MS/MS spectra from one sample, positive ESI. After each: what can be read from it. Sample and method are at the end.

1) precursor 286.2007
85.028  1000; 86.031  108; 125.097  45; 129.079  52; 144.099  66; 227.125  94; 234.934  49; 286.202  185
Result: The ion is C15H28NO4+. Likely class: Fatty Acyls. RT 4.2 min.
Peaks: 85.028 = C4H5O2+ | 125.097 = C8H13O+ | 227.125 = C12H19O4+ loss of C3H9N | 286.202 = C15H28NO4+ (precursor)

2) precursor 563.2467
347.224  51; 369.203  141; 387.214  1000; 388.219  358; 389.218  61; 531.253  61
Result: Ion C27H40NaO11+, likely [M+Na]+ of C27H40O11; structure open. RT 5.5 min.
Possible structures for C27H40O11 [M+Na]+ (probability): CC12CCC(OC3OC(C(=O)O)C(O)C(O)C3O)CC1CCC1C2C(=O)CC2(C)C1CCC2(O)C(=O)CO 0.14 | not listed 0.86

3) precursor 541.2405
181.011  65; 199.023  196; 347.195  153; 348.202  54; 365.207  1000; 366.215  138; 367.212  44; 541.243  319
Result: Ion C28H38NaO9+, likely [M+Na]+ of C28H38O9; structure open. RT 6.9 min.
Peaks: 181.011 = C8H5O5+ | 199.023 = C8H7O6+ | 347.195 = C22H28NaO2+ | 365.207 = C22H30NaO3+ | 541.243 = C28H38NaO9+ (precursor)

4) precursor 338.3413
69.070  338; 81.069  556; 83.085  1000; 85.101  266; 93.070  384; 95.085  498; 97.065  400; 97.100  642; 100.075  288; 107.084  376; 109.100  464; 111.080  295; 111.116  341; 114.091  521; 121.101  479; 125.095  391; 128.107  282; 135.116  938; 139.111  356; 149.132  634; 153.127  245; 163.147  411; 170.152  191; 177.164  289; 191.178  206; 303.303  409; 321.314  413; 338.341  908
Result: The ion is C22H44NO+. Likely class: Fatty Acyls. RT 9.7 min.
Peaks: 69.070 = C5H9+ | 81.069 = C6H9+ | 83.085 = C6H11+ | 85.101 = C6H13+ | 93.070 = C7H9+ | 95.085 = C7H11+ | 97.065 = C6H9O+ | 97.100 = C7H13+ | 100.075 = C5H10NO+ | 107.084 = C8H11+ | 109.100 = C8H13+ | 111.080 = C7H11O+ | 111.116 = C8H15+ | 114.091 = C6H12NO+ | 121.101 = C9H13+ | 125.095 = C8H13O+ | 128.107 = C7H14NO+ | 135.116 = C10H15+ | 139.111 = C9H15O+ | 149.132 = C11H17+ | 153.127 = C10H17O+ | 163.147 = C12H19+ | 170.152 = C10H20NO+ | 303.303 = C22H39+ loss of H2O + NH3 | 321.314 = C22H41O+ loss of NH3 | 338.341 = C22H44NO+ (precursor)

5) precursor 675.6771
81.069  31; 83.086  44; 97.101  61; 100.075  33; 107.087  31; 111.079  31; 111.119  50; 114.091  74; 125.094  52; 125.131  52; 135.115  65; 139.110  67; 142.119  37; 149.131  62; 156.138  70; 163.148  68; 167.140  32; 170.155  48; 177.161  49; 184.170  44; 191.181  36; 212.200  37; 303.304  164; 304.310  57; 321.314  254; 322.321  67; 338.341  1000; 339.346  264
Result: The ion is C44H87N2O2+. Likely class: Fatty Acyls. RT 9.7 min.
Peaks: 83.086 = C6H11+ | 97.101 = C7H13+ | 114.091 = C6H12NO+ | 125.131 = C9H17+ | 135.115 = C10H15+ | 139.110 = C9H15O+ | 149.131 = C11H17+ | 156.138 = C9H18NO+ | 163.148 = C12H19+ | 184.170 = C11H22NO+ | 303.304 = C22H39+ | 321.314 = C22H41O+ | 338.341 = C22H44NO+

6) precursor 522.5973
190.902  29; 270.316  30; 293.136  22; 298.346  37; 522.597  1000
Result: The ion is C36H76N+. Likely class: Organonitrogen compounds. RT 10.2 min.
Peaks: 270.316 = C18H40N+ | 298.346 = C20H44N+ | 522.597 = C36H76N+ (precursor)

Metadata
Source: Homo sapiens
MS platform: maXis
Preparation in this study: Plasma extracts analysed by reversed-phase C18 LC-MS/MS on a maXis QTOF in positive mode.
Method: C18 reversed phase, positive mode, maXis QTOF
Material: blood plasma
Dataset: ONR - Human-Plasma - QTOF
Repository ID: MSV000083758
